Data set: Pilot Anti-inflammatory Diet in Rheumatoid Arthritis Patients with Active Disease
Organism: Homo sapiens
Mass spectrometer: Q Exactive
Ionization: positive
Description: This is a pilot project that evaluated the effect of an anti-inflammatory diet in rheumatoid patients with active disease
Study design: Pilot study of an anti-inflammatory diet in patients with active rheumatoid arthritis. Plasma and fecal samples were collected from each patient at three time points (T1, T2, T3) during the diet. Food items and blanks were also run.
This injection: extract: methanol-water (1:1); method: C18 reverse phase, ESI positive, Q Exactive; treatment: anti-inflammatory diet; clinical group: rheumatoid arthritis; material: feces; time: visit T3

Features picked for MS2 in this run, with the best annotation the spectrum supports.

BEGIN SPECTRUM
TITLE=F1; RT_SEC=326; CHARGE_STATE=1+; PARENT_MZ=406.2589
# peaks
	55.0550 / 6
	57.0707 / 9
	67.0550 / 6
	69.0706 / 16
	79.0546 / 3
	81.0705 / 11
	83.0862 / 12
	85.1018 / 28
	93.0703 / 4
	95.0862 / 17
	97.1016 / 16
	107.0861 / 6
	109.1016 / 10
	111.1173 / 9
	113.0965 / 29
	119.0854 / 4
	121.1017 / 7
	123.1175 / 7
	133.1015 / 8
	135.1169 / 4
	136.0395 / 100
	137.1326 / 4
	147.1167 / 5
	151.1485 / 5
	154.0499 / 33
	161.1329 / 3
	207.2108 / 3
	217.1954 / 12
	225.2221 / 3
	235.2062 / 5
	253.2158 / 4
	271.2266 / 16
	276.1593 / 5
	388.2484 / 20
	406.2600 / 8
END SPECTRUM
C23H36NO5+; most likely C23H35NO5 as [M+H]+. No structure assigned. Class: Benzene and substituted derivatives.
Assigned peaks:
  55.0550: C4H7+
  57.0707: C4H9+
  67.0550: C5H7+
  69.0706: C5H9+
  81.0705: C6H9+
  83.0862: C6H11+
  85.1018: C6H13+
  95.0862: C7H11+
  97.1016: C7H13+
  107.0861: C8H11+
  109.1016: C8H13+
  111.1173: C8H15+
  113.0965: C7H13O+
  121.1017: C9H13+
  123.1175: C9H15+
  133.1015: C10H13+
  135.1169: C10H15+
  136.0395: C7H6NO2+
  137.1326: C10H17+
  147.1167: C11H15+
  151.1485: C11H19+
  154.0499: C7H8NO3+
  217.1954: C16H25+
  235.2062: C16H27O+
  253.2158: C16H29O2+
  271.2266: C16H31O3+
  276.1593: C16H22NO3+
  388.2484: C23H34NO4+
  406.2600: C23H36NO5+ (precursor)

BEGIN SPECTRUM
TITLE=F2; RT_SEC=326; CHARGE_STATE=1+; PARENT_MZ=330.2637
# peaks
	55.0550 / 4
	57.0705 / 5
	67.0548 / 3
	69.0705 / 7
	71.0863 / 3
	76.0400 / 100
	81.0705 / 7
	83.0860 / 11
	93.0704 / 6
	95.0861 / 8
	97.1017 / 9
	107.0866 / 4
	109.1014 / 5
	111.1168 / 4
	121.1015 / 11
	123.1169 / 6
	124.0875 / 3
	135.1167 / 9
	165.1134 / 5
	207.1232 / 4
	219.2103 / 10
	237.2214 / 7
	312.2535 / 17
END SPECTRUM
3-hydroxyhexadecanoyl glycine, C18H35NO4, [M+H]+, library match (level 2). SMILES C(CCC)CCCCCCCCCC(O)CC(=O)NCC(=O)O Chain, branch and double-bond positions are not determined. Class: Organic acids and derivatives / Carboxylic acids and derivatives.
Assigned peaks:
  55.0550: C4H7+
  57.0705: C4H9+
  67.0548: C5H7+
  69.0705: C5H9+
  71.0863: C5H11+
  76.0400: C2H6NO2+
  81.0705: C6H9+
  83.0860: C6H11+
  93.0704: C7H9+
  95.0861: C7H11+
  97.1017: C7H13+
  107.0866: C8H11+
  109.1014: C8H13+
  111.1168: C8H15+
  121.1015: C9H13+
  123.1169: C9H15+
  135.1167: C10H15+
  219.2103: C16H27+
  237.2214: C16H29O+
  312.2535: C18H34NO3+

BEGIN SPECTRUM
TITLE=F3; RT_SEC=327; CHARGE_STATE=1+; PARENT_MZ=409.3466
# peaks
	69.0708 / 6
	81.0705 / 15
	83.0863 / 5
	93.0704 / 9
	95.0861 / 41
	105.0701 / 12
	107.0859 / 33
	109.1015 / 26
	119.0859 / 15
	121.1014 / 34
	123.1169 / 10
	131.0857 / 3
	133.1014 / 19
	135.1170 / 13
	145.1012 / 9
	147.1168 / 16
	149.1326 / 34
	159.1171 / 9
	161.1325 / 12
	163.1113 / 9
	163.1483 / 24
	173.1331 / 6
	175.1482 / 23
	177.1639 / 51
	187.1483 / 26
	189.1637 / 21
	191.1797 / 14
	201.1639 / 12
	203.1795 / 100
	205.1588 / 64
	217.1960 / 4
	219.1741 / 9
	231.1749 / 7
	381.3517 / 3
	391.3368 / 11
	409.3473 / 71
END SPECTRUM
Composition C29H45O+; not identified further. Class: Prenol lipids.
Assigned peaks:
  69.0708: C5H9+
  81.0705: C6H9+
  83.0863: C6H11+
  93.0704: C7H9+
  95.0861: C7H11+
  105.0701: C8H9+
  107.0859: C8H11+
  109.1015: C8H13+
  119.0859: C9H11+
  121.1014: C9H13+
  123.1169: C9H15+
  133.1014: C10H13+
  135.1170: C10H15+
  145.1012: C11H13+
  147.1168: C11H15+
  149.1326: C11H17+
  159.1171: C12H15+
  161.1325: C12H17+
  163.1113: C11H15O+
  163.1483: C12H19+
  173.1331: C13H17+
  175.1482: C13H19+
  177.1639: C13H21+
  187.1483: C14H19+
  189.1637: C14H21+
  191.1797: C14H23+
  201.1639: C15H21+
  203.1795: C15H23+
  205.1588: C14H21O+
  219.1741: C15H23O+
  231.1749: C16H23O+
  391.3368: C29H43+
  409.3473: C29H45O+ (precursor)

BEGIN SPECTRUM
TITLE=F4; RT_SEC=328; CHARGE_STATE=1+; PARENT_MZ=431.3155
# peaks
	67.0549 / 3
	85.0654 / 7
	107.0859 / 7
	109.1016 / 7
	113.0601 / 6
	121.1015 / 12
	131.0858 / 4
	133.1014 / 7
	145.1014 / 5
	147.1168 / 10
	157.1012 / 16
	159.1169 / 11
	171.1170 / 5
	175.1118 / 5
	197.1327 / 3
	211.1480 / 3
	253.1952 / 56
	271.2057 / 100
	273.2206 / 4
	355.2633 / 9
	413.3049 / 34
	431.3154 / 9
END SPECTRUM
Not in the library, but it fragments like diosgenin (CC1CCC2(OC1)OC1CC3C4CC=C5CC(O)CCC5(C)C4CCC3(C)C1C2C) offset by +15.9949 = +O. That gives C27H42O4 ([M+H]+). Reads as an extra oxygen (hydroxylated or oxidized form). The scaffold is a hypothesis.
Assigned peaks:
  107.0859: C8H11+
  109.1016: C8H13+
  121.1015: C9H13+
  131.0858: C10H11+
  133.1014: C10H13+
  145.1014: C11H13+
  147.1168: C11H15+
  157.1012: C12H13+
  159.1169: C12H15+
  171.1170: C13H15+
  175.1118: C12H15O+
  197.1327: C15H17+
  211.1480: C16H19+
  253.1952: C19H25+
  271.2057: C19H27O+
  431.3154: C27H43O4+ (precursor)

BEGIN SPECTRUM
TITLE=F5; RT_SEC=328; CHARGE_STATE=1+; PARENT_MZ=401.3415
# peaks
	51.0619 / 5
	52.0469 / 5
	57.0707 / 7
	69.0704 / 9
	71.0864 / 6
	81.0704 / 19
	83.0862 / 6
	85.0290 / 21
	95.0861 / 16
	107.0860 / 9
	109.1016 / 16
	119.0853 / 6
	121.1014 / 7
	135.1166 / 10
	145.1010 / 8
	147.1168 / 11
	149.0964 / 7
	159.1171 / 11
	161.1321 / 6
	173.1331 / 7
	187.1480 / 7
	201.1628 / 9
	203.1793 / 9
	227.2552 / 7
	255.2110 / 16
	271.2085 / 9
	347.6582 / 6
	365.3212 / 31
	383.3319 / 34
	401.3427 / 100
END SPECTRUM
Composition C27H45O2+; not identified further. Class: Steroids and steroid derivatives.
Assigned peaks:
  57.0707: C4H9+
  69.0704: C5H9+
  71.0864: C5H11+
  81.0704: C6H9+
  83.0862: C6H11+
  85.0290: C4H5O2+
  95.0861: C7H11+
  107.0860: C8H11+
  109.1016: C8H13+
  119.0853: C9H11+
  121.1014: C9H13+
  135.1166: C10H15+
  145.1010: C11H13+
  147.1168: C11H15+
  149.0964: C10H13O+
  159.1171: C12H15+
  161.1321: C12H17+
  173.1331: C13H17+
  187.1480: C14H19+
  203.1793: C15H23+
  255.2110: C19H27+
  365.3212: C27H41+
  383.3319: C27H43O+
  401.3427: C27H45O2+ (precursor)

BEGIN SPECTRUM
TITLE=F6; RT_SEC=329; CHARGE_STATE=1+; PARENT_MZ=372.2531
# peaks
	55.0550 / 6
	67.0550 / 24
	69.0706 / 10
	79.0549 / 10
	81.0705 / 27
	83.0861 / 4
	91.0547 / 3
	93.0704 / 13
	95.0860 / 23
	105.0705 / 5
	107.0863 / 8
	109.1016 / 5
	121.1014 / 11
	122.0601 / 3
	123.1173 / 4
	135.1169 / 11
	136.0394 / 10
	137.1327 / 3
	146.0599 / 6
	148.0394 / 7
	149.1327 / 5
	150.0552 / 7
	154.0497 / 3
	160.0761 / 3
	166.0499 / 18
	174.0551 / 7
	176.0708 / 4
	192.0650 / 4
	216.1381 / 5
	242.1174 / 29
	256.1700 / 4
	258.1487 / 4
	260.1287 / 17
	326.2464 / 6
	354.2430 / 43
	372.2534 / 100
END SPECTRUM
Composition C23H34NO3+; not identified further.
Assigned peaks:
  55.0550: C4H7+
  67.0550: C5H7+
  69.0706: C5H9+
  79.0549: C6H7+
  81.0705: C6H9+
  83.0861: C6H11+
  91.0547: C7H7+
  93.0704: C7H9+
  95.0860: C7H11+
  105.0705: C8H9+
  107.0863: C8H11+
  109.1016: C8H13+
  121.1014: C9H13+
  122.0601: C7H8NO+
  123.1173: C9H15+
  135.1169: C10H15+
  136.0394: C7H6NO2+
  137.1327: C10H17+
  146.0599: C9H8NO+
  148.0394: C8H6NO2+
  149.1327: C11H17+
  150.0552: C8H8NO2+
  154.0497: C7H8NO3+
  160.0761: C10H10NO+
  166.0499: C8H8NO3+
  174.0551: C10H8NO2+
  176.0708: C10H10NO2+
  192.0650: C10H10NO3+
  216.1381: C14H18NO+
  242.1174: C15H16NO2+
  256.1700: C17H22NO+
  258.1487: C16H20NO2+
  260.1287: C15H18NO3+
  354.2430: C23H32NO2+
  372.2534: C23H34NO3+ (precursor)

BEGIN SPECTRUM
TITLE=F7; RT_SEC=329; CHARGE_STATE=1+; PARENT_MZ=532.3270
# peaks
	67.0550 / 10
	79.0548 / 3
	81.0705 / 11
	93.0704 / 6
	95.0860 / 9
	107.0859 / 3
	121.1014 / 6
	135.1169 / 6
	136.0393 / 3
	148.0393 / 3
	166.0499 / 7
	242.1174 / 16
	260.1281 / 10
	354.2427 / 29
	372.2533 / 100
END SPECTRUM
Composition C30H46NO7+; not identified further.
Assigned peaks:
  67.0550: C5H7+
  81.0705: C6H9+
  93.0704: C7H9+
  95.0860: C7H11+
  121.1014: C9H13+
  135.1169: C10H15+
  166.0499: C8H8NO3+
  242.1174: C15H16NO2+
  260.1281: C15H18NO3+
  354.2427: C23H32NO2+
  372.2533: C23H34NO3+

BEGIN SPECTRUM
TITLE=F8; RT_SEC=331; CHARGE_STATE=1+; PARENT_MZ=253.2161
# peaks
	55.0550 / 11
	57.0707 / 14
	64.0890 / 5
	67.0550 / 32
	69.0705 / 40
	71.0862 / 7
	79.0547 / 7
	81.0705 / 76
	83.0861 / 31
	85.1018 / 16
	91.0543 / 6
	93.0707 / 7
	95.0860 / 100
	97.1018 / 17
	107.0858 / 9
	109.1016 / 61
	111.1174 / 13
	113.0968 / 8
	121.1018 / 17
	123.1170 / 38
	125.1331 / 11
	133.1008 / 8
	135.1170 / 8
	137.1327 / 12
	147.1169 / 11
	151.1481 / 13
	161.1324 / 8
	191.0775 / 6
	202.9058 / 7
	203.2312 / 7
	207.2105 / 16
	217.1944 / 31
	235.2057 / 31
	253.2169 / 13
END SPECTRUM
Composition C16H29O2+; not identified further. Class: Fatty Acyls.
Assigned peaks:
  55.0550: C4H7+
  57.0707: C4H9+
  67.0550: C5H7+
  69.0705: C5H9+
  71.0862: C5H11+
  79.0547: C6H7+
  81.0705: C6H9+
  83.0861: C6H11+
  85.1018: C6H13+
  91.0543: C7H7+
  93.0707: C7H9+
  95.0860: C7H11+
  97.1018: C7H13+
  107.0858: C8H11+
  109.1016: C8H13+
  111.1174: C8H15+
  113.0968: C7H13O+
  121.1018: C9H13+
  123.1170: C9H15+
  125.1331: C9H17+
  133.1008: C10H13+
  135.1170: C10H15+
  137.1327: C10H17+
  151.1481: C11H19+
  207.2105: C15H27+
  217.1944: C16H25+
  235.2057: C16H27O+
  253.2169: C16H29O2+ (precursor)

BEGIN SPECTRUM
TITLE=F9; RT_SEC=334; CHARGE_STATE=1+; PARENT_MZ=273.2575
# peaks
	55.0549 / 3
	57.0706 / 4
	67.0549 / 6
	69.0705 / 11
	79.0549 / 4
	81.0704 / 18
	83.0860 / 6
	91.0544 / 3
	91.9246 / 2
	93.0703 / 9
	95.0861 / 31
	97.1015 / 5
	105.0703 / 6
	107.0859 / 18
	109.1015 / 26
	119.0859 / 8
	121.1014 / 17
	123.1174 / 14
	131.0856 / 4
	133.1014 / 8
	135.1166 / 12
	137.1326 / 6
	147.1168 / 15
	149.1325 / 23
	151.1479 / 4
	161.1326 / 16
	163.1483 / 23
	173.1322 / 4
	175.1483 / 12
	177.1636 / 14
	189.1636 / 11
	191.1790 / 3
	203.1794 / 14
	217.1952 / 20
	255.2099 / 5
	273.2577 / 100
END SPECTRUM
Composition C20H33+; not identified further.
Assigned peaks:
  55.0549: C4H7+
  57.0706: C4H9+
  67.0549: C5H7+
  69.0705: C5H9+
  79.0549: C6H7+
  81.0704: C6H9+
  83.0860: C6H11+
  91.0544: C7H7+
  93.0703: C7H9+
  95.0861: C7H11+
  97.1015: C7H13+
  105.0703: C8H9+
  107.0859: C8H11+
  109.1015: C8H13+
  119.0859: C9H11+
  121.1014: C9H13+
  123.1174: C9H15+
  131.0856: C10H11+
  133.1014: C10H13+
  135.1166: C10H15+
  137.1326: C10H17+
  147.1168: C11H15+
  149.1325: C11H17+
  151.1479: C11H19+
  161.1326: C12H17+
  163.1483: C12H19+
  173.1322: C13H17+
  175.1483: C13H19+
  177.1636: C13H21+
  189.1636: C14H21+
  191.1790: C14H23+
  203.1794: C15H23+
  217.1952: C16H25+
  273.2577: C20H33+ (precursor)

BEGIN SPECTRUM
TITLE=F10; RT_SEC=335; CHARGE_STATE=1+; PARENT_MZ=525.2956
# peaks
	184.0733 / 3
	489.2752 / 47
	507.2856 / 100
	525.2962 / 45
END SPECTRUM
Ion formula probably C30H41N2O6+.
Assigned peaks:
  489.2752: C30H37N2O4+
  507.2856: C30H39N2O5+
  525.2962: C30H41N2O6+ (precursor)

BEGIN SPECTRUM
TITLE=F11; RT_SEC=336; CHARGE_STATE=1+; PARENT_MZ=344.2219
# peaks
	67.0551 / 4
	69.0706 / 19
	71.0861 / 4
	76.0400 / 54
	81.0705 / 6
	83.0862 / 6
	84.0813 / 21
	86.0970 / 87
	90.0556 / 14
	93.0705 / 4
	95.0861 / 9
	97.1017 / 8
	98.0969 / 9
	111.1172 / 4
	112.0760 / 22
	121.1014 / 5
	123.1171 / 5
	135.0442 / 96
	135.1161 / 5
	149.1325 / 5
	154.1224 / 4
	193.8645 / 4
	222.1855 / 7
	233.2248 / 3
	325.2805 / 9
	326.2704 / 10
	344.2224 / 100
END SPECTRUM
C21H30NO3+; most likely C21H29NO3 as [M+H]+. No structure assigned. Class: Benzodioxoles.
Assigned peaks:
  67.0551: C5H7+
  69.0706: C5H9+
  76.0400: C2H6NO2+
  81.0705: C6H9+
  83.0862: C6H11+
  84.0813: C5H10N+
  86.0970: C5H12N+
  90.0556: C3H8NO2+
  95.0861: C7H11+
  97.1017: C7H13+
  98.0969: C6H12N+
  111.1172: C8H15+
  112.0760: C6H10NO+
  121.1014: C9H13+
  123.1171: C9H15+
  135.0442: C8H7O2+
  135.1161: C10H15+
  149.1325: C11H17+
  154.1224: C9H16NO+
  222.1855: C14H24NO+
  344.2224: C21H30NO3+ (precursor)
Ranked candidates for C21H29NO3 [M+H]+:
  Piperolein B, O=C(CCCCCCC=Cc1ccc2c(c1)OCO2)N1CCCCC1 30%
  CC(CCCCC=Cc1ccc2c(c1)OCO2)C(=O)N1CCCCC1 (in silico) 3%
  not listed 67%

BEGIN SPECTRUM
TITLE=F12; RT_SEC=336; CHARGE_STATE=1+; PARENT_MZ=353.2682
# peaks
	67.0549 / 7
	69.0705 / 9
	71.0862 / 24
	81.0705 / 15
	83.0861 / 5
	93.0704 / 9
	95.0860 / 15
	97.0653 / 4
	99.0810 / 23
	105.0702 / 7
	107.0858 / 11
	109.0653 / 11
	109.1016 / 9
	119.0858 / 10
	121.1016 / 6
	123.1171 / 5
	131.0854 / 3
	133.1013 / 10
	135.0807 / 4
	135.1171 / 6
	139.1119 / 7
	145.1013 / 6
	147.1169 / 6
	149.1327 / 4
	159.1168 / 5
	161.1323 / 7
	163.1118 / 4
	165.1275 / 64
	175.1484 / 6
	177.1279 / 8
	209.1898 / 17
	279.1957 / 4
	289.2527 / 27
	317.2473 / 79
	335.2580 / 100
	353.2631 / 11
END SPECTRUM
C21H37O4+; most likely C21H36O4 as [M+H]+. No structure assigned.
Assigned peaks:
  67.0549: C5H7+
  69.0705: C5H9+
  71.0862: C5H11+
  81.0705: C6H9+
  83.0861: C6H11+
  93.0704: C7H9+
  95.0860: C7H11+
  97.0653: C6H9O+
  99.0810: C6H11O+
  105.0702: C8H9+
  107.0858: C8H11+
  109.0653: C7H9O+
  109.1016: C8H13+
  119.0858: C9H11+
  121.1016: C9H13+
  123.1171: C9H15+
  133.1013: C10H13+
  135.1171: C10H15+
  139.1119: C9H15O+
  145.1013: C11H13+
  147.1169: C11H15+
  149.1327: C11H17+
  159.1168: C12H15+
  161.1323: C12H17+
  163.1118: C11H15O+
  165.1275: C11H17O+
  175.1484: C13H19+
  177.1279: C12H17O+
  209.1898: C14H25O+
  279.1957: C17H27O3+
  289.2527: C20H33O+
  317.2473: C21H33O2+
  335.2580: C21H35O3+

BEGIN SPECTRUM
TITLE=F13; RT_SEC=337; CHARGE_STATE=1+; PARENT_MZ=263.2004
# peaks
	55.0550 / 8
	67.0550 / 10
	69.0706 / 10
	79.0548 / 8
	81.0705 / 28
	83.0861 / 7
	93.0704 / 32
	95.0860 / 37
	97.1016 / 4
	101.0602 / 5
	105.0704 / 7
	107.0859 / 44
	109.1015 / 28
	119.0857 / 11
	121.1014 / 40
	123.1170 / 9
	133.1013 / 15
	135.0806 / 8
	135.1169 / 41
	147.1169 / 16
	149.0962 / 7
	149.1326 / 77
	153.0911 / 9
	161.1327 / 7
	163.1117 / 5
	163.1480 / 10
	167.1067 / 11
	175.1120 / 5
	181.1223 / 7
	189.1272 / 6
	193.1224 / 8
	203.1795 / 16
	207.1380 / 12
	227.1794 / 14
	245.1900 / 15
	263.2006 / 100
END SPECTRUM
Level 3: related to the [M+H-H2O]+ ion of 4-hydroxy-6-[2-(2-methyl-1,2,4a,5,6,7,8,8a-octahydronaphthalen-1-yl)ethyl]oxan-2-one, CC1C=CC2CCCCC2C1CCC1CC(O)CC(=O)O1, with -C (-12.0000 Da). That gives C17H27O2+. The link is tentative.
Assigned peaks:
  67.0550: C5H7+
  69.0706: C5H9+
  79.0548: C6H7+
  81.0705: C6H9+
  83.0861: C6H11+
  93.0704: C7H9+
  95.0860: C7H11+
  97.1016: C7H13+
  105.0704: C8H9+
  107.0859: C8H11+
  109.1015: C8H13+
  119.0857: C9H11+
  121.1014: C9H13+
  123.1170: C9H15+
  133.1013: C10H13+
  135.0806: C9H11O+
  135.1169: C10H15+
  147.1169: C11H15+
  149.0962: C10H13O+
  149.1326: C11H17+
  161.1327: C12H17+
  163.1117: C11H15O+
  167.1067: C10H15O2+
  175.1120: C12H15O+
  181.1223: C11H17O2+
  189.1272: C13H17O+
  193.1224: C12H17O2+
  203.1795: C15H23+
  207.1380: C13H19O2+
  227.1794: C17H23+
  245.1900: C17H25O+
  263.2006: C17H27O2+ (precursor)

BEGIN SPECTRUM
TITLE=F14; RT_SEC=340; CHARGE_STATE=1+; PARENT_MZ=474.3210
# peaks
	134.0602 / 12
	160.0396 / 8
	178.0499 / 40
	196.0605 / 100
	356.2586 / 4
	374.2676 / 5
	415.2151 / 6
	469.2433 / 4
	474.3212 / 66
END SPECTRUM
Formula C28H43NO5 ([M+H]+), rings plus double bonds: 8. No structure assigned.
Assigned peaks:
  134.0602: C8H8NO+
  160.0396: C9H6NO2+
  178.0499: C9H8NO3+
  196.0605: C9H10NO4+
  474.3212: C28H44NO5+ (precursor)

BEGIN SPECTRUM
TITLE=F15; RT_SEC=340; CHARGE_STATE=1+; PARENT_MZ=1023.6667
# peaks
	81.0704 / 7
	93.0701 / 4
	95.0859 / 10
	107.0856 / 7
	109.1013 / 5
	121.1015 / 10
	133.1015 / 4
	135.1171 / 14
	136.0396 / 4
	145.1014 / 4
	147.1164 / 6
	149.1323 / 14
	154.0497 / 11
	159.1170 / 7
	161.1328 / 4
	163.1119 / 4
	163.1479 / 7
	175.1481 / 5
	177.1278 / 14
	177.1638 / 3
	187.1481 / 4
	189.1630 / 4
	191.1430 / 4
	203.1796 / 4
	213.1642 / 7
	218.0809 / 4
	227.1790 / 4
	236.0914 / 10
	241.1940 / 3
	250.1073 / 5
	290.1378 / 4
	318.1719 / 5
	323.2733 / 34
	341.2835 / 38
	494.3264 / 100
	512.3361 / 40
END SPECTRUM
Composition C62H91N2O10+; not identified further. Class: Steroids and steroid derivatives.
Assigned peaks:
  81.0704: C6H9+
  95.0859: C7H11+
  107.0856: C8H11+
  109.1013: C8H13+
  121.1015: C9H13+
  133.1015: C10H13+
  135.1171: C10H15+
  136.0396: C7H6NO2+
  147.1164: C11H15+
  149.1323: C11H17+
  154.0497: C7H8NO3+
  159.1170: C12H15+
  163.1479: C12H19+
  175.1481: C13H19+
  177.1278: C12H17O+
  191.1430: C13H19O+
  203.1796: C15H23+
  213.1642: C16H21+
  236.0914: C12H14NO4+
  250.1073: C13H16NO4+
  323.2733: C24H35+
  341.2835: C24H37O+
  494.3264: C31H44NO4+
  512.3361: C31H46NO5+

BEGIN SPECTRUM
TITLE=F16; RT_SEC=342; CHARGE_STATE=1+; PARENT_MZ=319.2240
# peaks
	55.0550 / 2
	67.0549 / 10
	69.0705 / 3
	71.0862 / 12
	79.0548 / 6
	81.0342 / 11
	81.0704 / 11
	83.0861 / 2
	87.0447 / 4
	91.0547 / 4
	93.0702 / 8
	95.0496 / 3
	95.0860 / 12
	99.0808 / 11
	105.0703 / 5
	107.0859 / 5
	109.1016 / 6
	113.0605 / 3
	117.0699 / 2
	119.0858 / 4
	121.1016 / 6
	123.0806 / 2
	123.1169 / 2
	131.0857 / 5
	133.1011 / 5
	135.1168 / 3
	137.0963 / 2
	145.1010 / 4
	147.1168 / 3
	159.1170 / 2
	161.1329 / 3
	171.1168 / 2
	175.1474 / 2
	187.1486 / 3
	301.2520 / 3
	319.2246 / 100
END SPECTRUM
Composition C18H32NaO3+; not identified further. This ion alone may not settle the call.
Assigned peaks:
  55.0550: C4H7+
  67.0549: C5H7+
  69.0705: C5H9+
  71.0862: C5H11+
  79.0548: C6H7+
  81.0342: C5H5O+
  81.0704: C6H9+
  83.0861: C6H11+
  87.0447: C4H7O2+
  91.0547: C7H7+
  93.0702: C7H9+
  95.0496: C6H7O+
  95.0860: C7H11+
  99.0808: C6H11O+
  105.0703: C8H9+
  107.0859: C8H11+
  109.1016: C8H13+
  113.0605: C6H9O2+
  117.0699: C9H9+
  119.0858: C9H11+
  121.1016: C9H13+
  123.0806: C8H11O+
  123.1169: C9H15+
  131.0857: C10H11+
  133.1011: C10H13+
  135.1168: C10H15+
  137.0963: C9H13O+
  145.1010: C11H13+
  147.1168: C11H15+
  159.1170: C12H15+
  161.1329: C12H17+
  171.1168: C13H15+
  319.2246: C18H32NaO3+ (precursor)

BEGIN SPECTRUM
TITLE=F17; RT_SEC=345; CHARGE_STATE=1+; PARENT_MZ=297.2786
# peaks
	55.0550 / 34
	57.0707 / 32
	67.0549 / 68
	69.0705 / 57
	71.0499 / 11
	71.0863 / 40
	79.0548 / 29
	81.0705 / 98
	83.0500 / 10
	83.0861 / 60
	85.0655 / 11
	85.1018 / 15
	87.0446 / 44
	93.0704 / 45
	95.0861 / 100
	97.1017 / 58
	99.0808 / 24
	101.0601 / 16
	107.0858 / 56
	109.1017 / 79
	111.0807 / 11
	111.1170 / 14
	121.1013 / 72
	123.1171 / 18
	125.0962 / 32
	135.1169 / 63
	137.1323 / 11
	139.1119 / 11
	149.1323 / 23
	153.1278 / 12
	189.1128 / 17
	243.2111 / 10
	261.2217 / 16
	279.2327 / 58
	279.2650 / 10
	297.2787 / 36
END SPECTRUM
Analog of FA 22:1; mass difference -42.0470, -C3H6. Likely C19H36O2, observed as [M+H]+. Probably C3H6 fewer (shorter chain); the site is not known. The link is tentative.
Assigned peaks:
  55.0550: C4H7+
  57.0707: C4H9+
  67.0549: C5H7+
  69.0705: C5H9+
  71.0499: C4H7O+
  71.0863: C5H11+
  79.0548: C6H7+
  81.0705: C6H9+
  83.0500: C5H7O+
  83.0861: C6H11+
  85.0655: C5H9O+
  85.1018: C6H13+
  93.0704: C7H9+
  95.0861: C7H11+
  97.1017: C7H13+
  99.0808: C6H11O+
  107.0858: C8H11+
  109.1017: C8H13+
  111.0807: C7H11O+
  111.1170: C8H15+
  121.1013: C9H13+
  123.1171: C9H15+
  125.0962: C8H13O+
  135.1169: C10H15+
  137.1323: C10H17+
  139.1119: C9H15O+
  149.1323: C11H17+
  297.2787: C19H37O2+ (precursor)

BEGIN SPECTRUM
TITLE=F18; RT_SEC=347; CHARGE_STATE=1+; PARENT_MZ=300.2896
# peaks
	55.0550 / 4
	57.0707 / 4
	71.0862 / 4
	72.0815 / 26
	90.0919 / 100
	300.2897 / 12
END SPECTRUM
C18H38NO2+; most likely C18H37NO2 as [M+H]+. No structure assigned.
Assigned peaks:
  55.0550: C4H7+
  57.0707: C4H9+
  72.0815: C4H10N+
  90.0919: C4H12NO+
  300.2897: C18H38NO2+ (precursor)
